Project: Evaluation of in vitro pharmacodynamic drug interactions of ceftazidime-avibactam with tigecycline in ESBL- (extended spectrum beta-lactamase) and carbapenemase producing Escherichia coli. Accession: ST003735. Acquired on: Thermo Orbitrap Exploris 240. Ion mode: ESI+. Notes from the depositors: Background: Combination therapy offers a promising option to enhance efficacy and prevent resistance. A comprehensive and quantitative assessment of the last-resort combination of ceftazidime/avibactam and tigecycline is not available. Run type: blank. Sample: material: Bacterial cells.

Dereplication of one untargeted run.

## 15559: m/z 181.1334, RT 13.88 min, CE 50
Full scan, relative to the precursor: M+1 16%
70.0648 100 C4H8N+ (C6H9NO lost)
153.1393 47 C9H17N2+ (CO lost)
181.1339 38 C10H17N2O+ (precursor)
84.0449 25 C4H6NO+ (C6H11N lost)
97.0757 23 C5H9N2+ (C5H8O lost)
154.1932 21
103.9495 20
Ion formula C10H17N2O+; adduct and structure open. (p = 1.00)

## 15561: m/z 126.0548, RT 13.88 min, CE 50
126.0549 100 C6H8NO2+ (precursor)
70.0651 41 C4H8N+ (C2O2 lost)
84.9600 35
98.0600 28 C5H8NO+ (CO lost)
Ion formula C6H8NO2+; adduct and structure open. (p = 0.98)

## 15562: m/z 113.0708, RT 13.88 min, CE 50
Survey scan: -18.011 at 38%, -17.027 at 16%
44.0493 100 C2H6N+ (C3H3NO lost)
113.0714 50 C5H9N2O+ (precursor)
101.9855 24
68.0497 23 C4H6N+ (CH3NO lost)
53.0244 20
Ion formula C5H9N2O+; adduct and structure open. (p = 0.93)

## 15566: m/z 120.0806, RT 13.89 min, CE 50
120.0806 100 C8H10N+ (precursor)
103.0541 46 C8H7+ (NH3 lost)
74.0599 30
56.0494 24 C3H6N+ (C5H4 lost)
102.0547 7
93.0694 6 C7H9+ (HCN lost)
91.0540 5 C7H7+ (CH3N lost)
57.0334 2
77.0384 2 C6H5+ (C2H5N lost)
Ion formula C8H10N+; adduct and structure open. May be an in-source fragment. (p = 1.00)

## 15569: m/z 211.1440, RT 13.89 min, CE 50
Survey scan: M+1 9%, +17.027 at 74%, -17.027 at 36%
98.0600 100 C5H8NO+ (C6H11NO lost)
70.0651 75 C4H8N+ (C7H11NO2 lost)
111.0556 18 C5H7N2O+ (C6H12O lost)
72.0809 14 C4H10N+ (C7H9NO2 lost)
84.0442 13 C4H6NO+ (C7H13NO lost)
211.1438 12 C11H19N2O2+ (precursor)
175.1094 10
126.0551 10 C6H8NO2+ (C5H11N lost)
182.8599 9
Ion formula C11H19N2O2+; adduct and structure open. Class: Carboxylic acids and derivatives. (p = 1.00)

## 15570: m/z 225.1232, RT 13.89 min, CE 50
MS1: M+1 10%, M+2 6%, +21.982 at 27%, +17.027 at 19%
58.0651 100 C3H8N+ (C8H9NO3 lost)
84.0446 79 C4H6NO+ (C7H11NO2 lost)
86.0966 51 C5H12N+ (C6H5NO3 lost)
168.0693 50
225.1265 37
70.0651 22 C4H8N+ (C7H9NO3 lost)
56.0494 18 C3H6N+ (C8H11NO3 lost)
83.0607 18 C4H7N2+ (C7H10O3 lost)
98.0596 17 C5H8NO+ (C6H9NO2 lost)
86.0602 15 C4H8NO+ (C7H9NO2 lost)
Ion formula C11H17N2O3+; adduct and structure open. (p = 0.99)

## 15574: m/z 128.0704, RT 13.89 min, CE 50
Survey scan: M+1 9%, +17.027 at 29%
82.0650 100 C5H8N+ (CH2O2 lost)
100.0758 53 C5H10NO+ (CO lost)
128.0706 38 C6H10NO2+ (precursor)
55.0542 34 C4H7+ (C2H3NO2 lost)
70.0652 20 C4H8N+ (C2H2O2 lost)
126.0628 13
C6H10NO2+; most likely C6H9NO2 as [M+H]+. No structure assigned. (p = 0.83)

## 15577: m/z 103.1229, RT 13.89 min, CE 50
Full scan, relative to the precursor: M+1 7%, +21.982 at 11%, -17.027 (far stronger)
86.0963 100 C5H12N+ (NH3 lost)
58.0651 22 C3H8N+ (C2H7N lost)
57.0527 18
C5H15N2+; most likely C5H14N2 as [M+H]+. No structure assigned. Class: Organonitrogen compounds. (p = 0.98).
Candidates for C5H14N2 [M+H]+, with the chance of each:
  Dimethylaminopropylamine, CN(C)CCCN (12%)
  Cadaverine, NCCCCCN (5%)
  N'-ethylpropane-1,3-diamine, CCNCCCN (4%)
  none of these (79%)

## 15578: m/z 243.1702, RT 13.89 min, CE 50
98.0962 100 C6H12N+ (C6H11NO3 lost)
98.0600 50 C5H8NO+ (C7H15NO2 lost)
84.0810 41 C5H10N+ (C7H13NO3 lost)
86.0965 23 C5H12N+ (C7H11NO3 lost)
70.0650 20 C4H8N+ (C8H15NO3 lost)
84.0445 18 C4H6NO+ (C8H17NO2 lost)
126.0548 17 C6H8NO2+ (C6H15NO lost)
197.1292 11 C10H17N2O2+ (C2H6O lost)
99.8966 9
179.1180 9 C10H15N2O+ (C2H8O2 lost)
Ion formula C12H23N2O3+; adduct and structure open. (p = 0.96)

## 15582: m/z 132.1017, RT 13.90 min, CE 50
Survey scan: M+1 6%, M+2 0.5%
86.0963 100 C5H12N+ (CH2O2 lost)
57.0334 19
44.0494 14 C2H6N+ (C4H8O2 lost)
58.0287 6
56.0495 6
69.0696 5 C5H9+ (CH5NO2 lost)
86.0603 5
41.0386 4 C3H5+ (C3H9NO2 lost)
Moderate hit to Leucine, CC(C)CC(N)C(=O)O; C6H13NO2 as [M+H]+. The formula is firmer than the structure. Ambiguous: Norleucine (CCCCC(N)C(=O)O) fits too. Compound class: Organic acids and derivatives > Carboxylic acids and derivatives.

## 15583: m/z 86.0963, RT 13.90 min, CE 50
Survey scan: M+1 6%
86.0963 100 C5H12N+ (precursor)
44.0494 37 C2H6N+ (C3H6 lost)
69.0698 15 C5H9+ (NH3 lost)
41.0385 11 C3H5+ (C2H7N lost)
43.0542 10 C3H7+ (C2H5N lost)
58.0651 2 C3H8N+ (C2H4 lost)
57.0572 2
Ion formula C5H12N+; adduct and structure open. May be an in-source fragment. (p = 1.00)

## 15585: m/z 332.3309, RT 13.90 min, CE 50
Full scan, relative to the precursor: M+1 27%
91.0541 100 C7H7+
58.0650 36 C3H8N+
332.3308 36 C23H42N+ (precursor)
240.2688 18 C16H34N+ (C7H8 lost)
[M]+ of C23H42N: Benzyl-dimethyl-tetradecylammonium, CCCCCCCCCCCCCC[N+](C)(C)Cc1ccccc1, or an isomer much like it. Class: Benzene and substituted derivatives. (p = 0.96).
Candidates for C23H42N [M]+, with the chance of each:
  Benzyl-dimethyl-tetradecylammonium, CCCCCCCCCCCCCC[N+](C)(C)Cc1ccccc1 (96%)
  none of these (4%)

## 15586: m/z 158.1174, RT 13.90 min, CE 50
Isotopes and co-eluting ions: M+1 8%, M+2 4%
112.1119 100 C7H14N+ (CH2O2 lost)
158.1169 79 C8H16NO2+ (precursor)
69.0698 17 C5H9+ (C3H7NO2 lost)
56.0494 11 C3H6N+ (C5H10O2 lost)
70.0654 10 C4H8N+ (C4H8O2 lost)
93.1313 9
112.0769 8
93.0915 8
144.8220 8
C8H16NO2+; most likely C8H15NO2 as [M+H]+. No structure assigned. Class: Carboxylic acids and derivatives. (p = 0.82).
Candidates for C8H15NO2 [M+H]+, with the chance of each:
  2-(ethenylamino)-4-methylpentanoic acid, C=CNC(CC(C)C)C(=O)O (18%)
  2-methyl-4-(2-methylpropyl)-1,3-oxazolidin-5-one, CC(C)CC1NC(C)OC1=O (9%)
  2-(pentylideneamino)propanoic acid, CCCCC=NC(C)C(=O)O (6%)
  C=CNC(C(=O)O)C(C)CC (in silico) (5%)
  none of these (62%)

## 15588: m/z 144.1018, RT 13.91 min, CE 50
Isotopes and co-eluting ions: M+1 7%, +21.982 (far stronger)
98.0963 100 C6H12N+ (CH2O2 lost)
144.1017 32 C7H14NO2+ (precursor)
98.0598 30 C5H8NO+ (C2H6O lost)
70.0651 23 C4H8N+ (C3H6O2 lost)
56.0494 5 C3H6N+ (C4H8O2 lost)
105.0927 5
83.0505 4
96.9726 4
Ion formula C7H14NO2+; adduct and structure open. (p = 1.00)

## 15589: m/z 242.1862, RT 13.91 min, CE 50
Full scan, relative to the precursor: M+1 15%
225.1595 100 C12H21N2O2+ (NH3 lost)
84.0810 75 C5H10N+ (C7H14N2O2 lost)
86.0965 50 C5H12N+ (C7H12N2O2 lost)
141.1025 44 C7H13N2O+ (C5H11NO lost)
112.0761 42 C6H10NO+ (C6H14N2O lost)
197.1650 23 C11H21N2O+ (CH3NO lost)
85.0394 22 C3H5N2O+ (C9H19NO lost)
113.1074 20 C6H13N2+ (C6H11NO2 lost)
242.1873 19 C12H24N3O2+ (precursor)
228.0847 17
C12H24N3O2+; most likely C12H23N3O2 as [M+H]+. No structure assigned. (p = 0.74).
Candidates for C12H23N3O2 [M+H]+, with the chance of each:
  3-(4-aminobutyl)-6-(2-methylpropyl)piperazine-2,5-dione, CC(C)CC1NC(=O)C(CCCCN)NC1=O (34%)
  3-(4-aminobutyl)-6-[(2S)-butan-2-yl]piperazine-2,5-dione, CCC(C)C1NC(=O)C(CCCCN)NC1=O (in silico) (12%)
  none of these (54%)

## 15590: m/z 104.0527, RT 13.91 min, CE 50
56.0494 100 C3H6N+ (CH4S lost)
61.0106 55 C2H5S+ (C2H5N lost)
58.0652 29 C3H8N+ (CH2S lost)
87.0441 9
57.0337 7
54.8947 4
C4H10NS+; most likely C4H9NS as [M+H]+. No structure assigned. (p = 0.92).
Candidates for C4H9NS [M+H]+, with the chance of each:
  CSCCC=N (in silico) (17%)
  1-(methylsulfanylmethyl)aziridine, CSCN1CC1 (10%)
  N-(methylsulfanylmethyl)ethenamine, C=CNCSC (5%)
  none of these (68%)

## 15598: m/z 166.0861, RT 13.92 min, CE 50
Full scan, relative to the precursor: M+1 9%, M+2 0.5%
120.0807 100 C8H10N+ (CH2O2 lost)
103.0542 14 C8H7+ (CH5NO2 lost)
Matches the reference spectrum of Phenylalanine. Formula C9H11NO2, ion [M+H]+, structure NC(Cc1ccccc1)C(=O)O. Compound class: Organic acids and derivatives > Carboxylic acids and derivatives.

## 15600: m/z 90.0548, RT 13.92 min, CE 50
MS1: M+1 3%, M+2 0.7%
44.0494 100 C2H6N+ (CH2O2 lost)
72.0808 5
90.0550 5 C3H8NO2+ (precursor)
Ion formula C3H8NO2+; adduct and structure open. (p = 1.00).
Candidates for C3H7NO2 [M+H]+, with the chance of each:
  Alanine, CC(N)C(=O)O (23%)
  none of these (77%)

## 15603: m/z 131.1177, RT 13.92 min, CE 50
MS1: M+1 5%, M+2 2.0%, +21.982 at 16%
86.0963 100 C5H12N+ (CH3NO lost)
69.0700 47 C5H9+ (CH6N2O lost)
131.1181 29 C6H15N2O+ (precursor)
114.0915 29 C6H12NO+ (NH3 lost)
58.0288 28 C2H4NO+ (C4H11N lost)
85.0841 19
46.0288 18 CH4NO+ (C5H11N lost)
103.0547 10
72.0807 10 C4H10N+ (C2H5NO lost)
80.9505 8
C6H15N2O+; most likely C6H14N2O as [M+H]+. No structure assigned. Class: Carboxylic acids and derivatives. (p = 0.97).
Candidates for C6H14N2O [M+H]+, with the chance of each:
  N-(5-aminopentyl)formamide, NCCCCCNC=O (45%)
  none of these (55%)

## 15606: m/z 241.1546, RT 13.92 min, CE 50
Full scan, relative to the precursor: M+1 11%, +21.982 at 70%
72.0807 100 C4H10N+ (C8H11NO3 lost)
86.0965 67 C5H12N+ (C7H9NO3 lost)
70.0652 33 C4H8N+ (C8H13NO3 lost)
55.0542 30 C4H7+ (C8H14N2O3 lost)
241.1562 24 C12H21N2O3+ (precursor)
120.9787 17
94.9815 16
Ion formula C12H21N2O3+; adduct and structure open. Class: Carboxylic acids and derivatives. (p = 1.00)

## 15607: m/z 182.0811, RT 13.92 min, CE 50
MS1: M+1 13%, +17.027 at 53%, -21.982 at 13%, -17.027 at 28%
136.0756 100 C8H10NO+ tyrosine immonium
123.0443 78 C7H7O2+ (C2H5NO lost)
119.0495 66 C8H7O+ (CH5NO2 lost)
91.0544 54 C7H7+ benzyl/tropylium
109.0760 50
Tyrosine, NC(Cc1ccc(O)cc1)C(=O)O; C9H11NO3, [M+H]+. No standard was run. Class: Carboxylic acids and derivatives. (p = 0.93).
Candidates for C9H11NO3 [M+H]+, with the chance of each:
  Tyrosine, NC(Cc1ccc(O)cc1)C(=O)O (93%)
  none of these (7%)

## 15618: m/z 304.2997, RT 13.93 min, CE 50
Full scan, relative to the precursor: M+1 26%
91.0542 100 C7H7+
58.0651 36 C3H8N+
304.2996 32 C21H38N+ (precursor)
212.2377 23 C14H30N+ (C7H8 lost)
Ion formula C21H38N+; adduct and structure open. Class: Benzene and substituted derivatives. (p = 1.00)

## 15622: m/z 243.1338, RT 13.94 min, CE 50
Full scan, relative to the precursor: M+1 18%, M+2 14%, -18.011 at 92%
98.0965 100 C6H12N+ (C5H7NO4 lost)
98.0599 56 C5H8NO+ (C6H11NO3 lost)
84.0809 37 C5H10N+ (C6H9NO4 lost)
70.0652 29 C4H8N+ (C7H11NO4 lost)
86.0967 28 C5H12N+ (C6H7NO4 lost)
126.0548 16 C6H8NO2+ (C5H11NO2 lost)
84.0444 12 C4H6NO+ (C7H13NO3 lost)
197.1268 10
56.0496 9 C3H6N+ (C8H13NO4 lost)
Ion formula C11H19N2O4+; adduct and structure open. (p = 0.99)

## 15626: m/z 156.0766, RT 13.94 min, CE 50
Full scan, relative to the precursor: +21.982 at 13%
110.0712 100 C5H8N3+ histidine immonium
95.0611 9 C5H7N2+ (CH3NO2 lost)
52.0117 8
83.0604 8 C4H7N2+ from *Cc1c[nH]cn1
histidine, NC(Cc1c[nH]cn1)C(=O)O; C6H9N3O2, [M+H]+. No standard was run. Class: Carboxylic acids and derivatives. (p = 0.95).
Candidates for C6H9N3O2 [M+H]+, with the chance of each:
  histidine, NC(Cc1c[nH]cn1)C(=O)O (95%)
  none of these (5%)

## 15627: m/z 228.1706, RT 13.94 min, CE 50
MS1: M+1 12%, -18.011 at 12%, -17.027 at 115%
211.1445 100 C11H19N2O2+ (NH3 lost)
127.0861 60 C6H11N2O+ (C5H11NO lost)
112.0757 56 C6H10NO+ (C5H12N2O lost)
84.0808 56 C5H10N+ (C6H12N2O2 lost)
70.0652 56 C4H8N+ (C7H14N2O2 lost)
99.0918 37 C5H11N2+ (C6H11NO2 lost)
72.0809 35 C4H10N+ (C7H12N2O2 lost)
183.1493 33 C10H19N2O+ (CH3NO lost)
99.0558 24 C4H7N2O+ (C7H15NO lost)
160.1563 23
Ion formula C11H22N3O2+; adduct and structure open. (p = 0.97)

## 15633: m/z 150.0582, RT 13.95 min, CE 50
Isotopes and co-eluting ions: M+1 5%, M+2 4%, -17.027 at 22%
56.0494 100 C3H6N+ (C2H6O2S lost)
61.0105 62 C2H5S+ (C3H7NO2 lost)
104.0527 40 C4H10NS+ (CH2O2 lost)
133.0317 31 C5H9O2S+ (NH3 lost)
102.0550 12 C4H8NO2+ (CH4S lost)
87.0264 9 C4H7S+ (CH5NO2 lost)
74.0598 7 C3H8NO+ (C2H4OS lost)
74.0238 5 C2H4NO2+ (C3H8S lost)
107.8921 4
Neutral formula C5H11NO2S ([M+H]+); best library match Methionine, SMILES C(CSC)C(N)C(=O)O. Class: Organic acids and derivatives / Carboxylic acids and derivatives.

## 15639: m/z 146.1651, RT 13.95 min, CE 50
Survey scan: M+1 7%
72.0807 100 C4H10N+ from *CCCCN
112.1124 18
84.0808 15
57.0334 12
58.0650 11 C3H8N+ (C4H12N2 lost)
100.0213 9
56.0493 6 C3H6N+ (C4H14N2 lost)
129.1386 6 C7H17N2+ (NH3 lost)
80.9874 4
spermidine, NCCCCNCCCN; C7H19N3, [M+H]+. No standard was run. Class: Organonitrogen compounds. (p = 0.93).
Candidates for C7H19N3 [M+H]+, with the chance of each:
  spermidine, NCCCCNCCCN (93%)
  none of these (7%)

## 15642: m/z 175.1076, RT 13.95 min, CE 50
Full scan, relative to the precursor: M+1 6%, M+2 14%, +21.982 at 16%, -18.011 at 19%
112.0756 100 C6H10NO+ (CH5NO2 lost)
84.0807 94 C5H10N+ (C2H5NO3 lost)
70.0651 54 C4H8N+ (C3H7NO3 lost)
60.0554 26
72.0807 24 C4H10N+ (C3H5NO3 lost)
169.9780 18
Ion formula C7H15N2O3+; adduct and structure open. Class: Carboxylic acids and derivatives. (p = 0.99).
Candidates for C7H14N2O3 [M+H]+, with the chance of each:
  N-epsilon-Formyl-L-lysine, NC(CCCCNC=O)C(=O)O (20%)
  none of these (80%)

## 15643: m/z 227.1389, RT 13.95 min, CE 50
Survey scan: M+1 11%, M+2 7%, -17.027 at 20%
58.0652 100 C3H8N+ (C8H11NO3 lost)
70.0651 58 C4H8N+ (C7H11NO3 lost)
181.1338 44 C10H17N2O+ (CH2O2 lost)
68.0495 35 C4H6N+ (C7H13NO3 lost)
153.1387 30 C9H17N2+ (C2H2O3 lost)
114.0549 29 C5H8NO2+ (C6H11NO lost)
C11H19N2O3+; most likely C11H18N2O3 as [M+H]+. No structure assigned. Class: Carboxylic acids and derivatives. (p = 0.91).
Candidates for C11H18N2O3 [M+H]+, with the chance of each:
  Staphyloamide A, CCC(C)C1NC(=O)C2(O)CCCN2C1=O (6%)
  cyclo(2-Hydroxy-Pro-Leu), CC(C)CC1NC(=O)C2(O)CCCN2C1=O (5%)
  CCC(C)C1NC(=O)C2CCC(O)N2C1=O (4%)
  none of these (85%)

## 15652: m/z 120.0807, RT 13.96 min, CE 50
120.0807 100 C8H10N+ (precursor)
103.0541 50 C8H7+ (NH3 lost)
56.0494 32 C3H6N+ (C5H4 lost)
74.0599 30
93.0696 7 C7H9+ (HCN lost)
102.0544 7
91.0541 5 C7H7+ (CH3N lost)
77.0384 4 C6H5+ (C2H5N lost)
Ion formula C8H10N+; adduct and structure open. May be an in-source fragment. (p = 1.00)

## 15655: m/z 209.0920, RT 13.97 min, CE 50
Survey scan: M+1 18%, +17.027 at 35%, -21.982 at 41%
70.0652 100 C4H8N+ (C6H5NO3 lost)
84.0444 59 C4H6NO+ (C6H7NO2 lost)
181.0973 37 C9H13N2O2+ (CO lost)
153.8984 14
75.9461 12
Ion formula C10H13N2O3+; adduct and structure open. Class: Carboxylic acids and derivatives. (p = 0.96).
Candidates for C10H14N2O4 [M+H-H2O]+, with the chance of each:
  PyroGlu-Pro, O=C1CCC(C(=O)N2CCCC2C(=O)O)N1 (15%)
  none of these (85%)

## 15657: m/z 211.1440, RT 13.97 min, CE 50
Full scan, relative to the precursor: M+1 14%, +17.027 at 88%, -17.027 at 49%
98.0600 100 C5H8NO+ (C6H11NO lost)
70.0651 68 C4H8N+ (C7H11NO2 lost)
72.0809 23 C4H10N+ (C7H9NO2 lost)
84.0446 16 C4H6NO+ (C7H13NO lost)
111.0557 13 C5H7N2O+ (C6H12O lost)
101.8525 10
211.1444 10 C11H19N2O2+ (precursor)
51.0022 9
69.8824 9
Ion formula C11H19N2O2+; adduct and structure open. Class: Carboxylic acids and derivatives. (p = 1.00)

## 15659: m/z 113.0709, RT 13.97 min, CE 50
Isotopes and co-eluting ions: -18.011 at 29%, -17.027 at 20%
44.0495 100 C2H6N+ (C3H3NO lost)
113.0712 57 C5H9N2O+ (precursor)
85.0763 29 C4H9N2+ (CO lost)
54.9814 25
Ion formula C5H9N2O+; adduct and structure open. (p = 0.95)

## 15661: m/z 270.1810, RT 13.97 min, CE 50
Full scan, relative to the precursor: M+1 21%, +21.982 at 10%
225.1597 100 C12H21N2O2+ (CH3NO lost)
112.0758 77 C6H10NO+ (C7H14N2O2 lost)
84.0808 63 C5H10N+ (C8H14N2O3 lost)
86.0963 55 C5H12N+ (C8H12N2O3 lost)
211.1445 39 C11H19N2O2+ (C2H5NO lost)
85.0396 28 C3H5N2O+ (C10H19NO2 lost)
98.0603 28 C5H8NO+ (C8H16N2O2 lost)
130.0108 24
Ion formula C13H24N3O3+; adduct and structure open. Class: Carboxylic acids and derivatives. (p = 0.94)

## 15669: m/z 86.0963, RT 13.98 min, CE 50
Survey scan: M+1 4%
86.0963 100 C5H12N+ (precursor)
44.0494 35 C2H6N+ (C3H6 lost)
69.0698 14 C5H9+ (NH3 lost)
41.0385 11 C3H5+ (C2H7N lost)
43.0542 10 C3H7+ (C2H5N lost)
57.0572 3
58.0651 2 C3H8N+ (C2H4 lost)
69.0333 2
Ion formula C5H12N+; adduct and structure open. May be an in-source fragment. (p = 1.00)

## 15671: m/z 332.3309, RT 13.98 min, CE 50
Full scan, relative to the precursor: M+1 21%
91.0542 100 C7H7+
58.0651 37 C3H8N+
332.3311 34 C23H42N+ (precursor)
240.2682 19 C16H34N+ (C7H8 lost)
[M]+ of C23H42N: Benzyl-dimethyl-tetradecylammonium, CCCCCCCCCCCCCC[N+](C)(C)Cc1ccccc1, or an isomer much like it. Class: Benzene and substituted derivatives. (p = 0.96).
Candidates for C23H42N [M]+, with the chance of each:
  Benzyl-dimethyl-tetradecylammonium, CCCCCCCCCCCCCC[N+](C)(C)Cc1ccccc1 (96%)
  none of these (4%)

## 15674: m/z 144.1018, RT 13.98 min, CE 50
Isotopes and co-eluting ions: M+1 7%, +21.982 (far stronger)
98.0964 100 C6H12N+ (CH2O2 lost)
144.1017 29 C7H14NO2+ (precursor)
98.0599 26 C5H8NO+ (C2H6O lost)
70.0653 23 C4H8N+ (C3H6O2 lost)
55.0544 5 C4H7+ (C3H7NO2 lost)
43.9639 4
Ion formula C7H14NO2+; adduct and structure open. Class: Carboxylic acids and derivatives. (p = 1.00)

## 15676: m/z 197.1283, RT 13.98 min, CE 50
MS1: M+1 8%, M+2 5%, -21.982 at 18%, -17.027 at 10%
98.0598 100 C5H8NO+ (C5H9NO lost)
70.0650 83 C4H8N+ (C6H9NO2 lost)
84.0447 28 C4H6NO+ (C6H11NO lost)
169.1337 23 C9H17N2O+ (CO lost)
67.0059 17 C3HNO+•
Ion formula C10H17N2O2+; adduct and structure open. May be an in-source fragment. (p = 0.99)
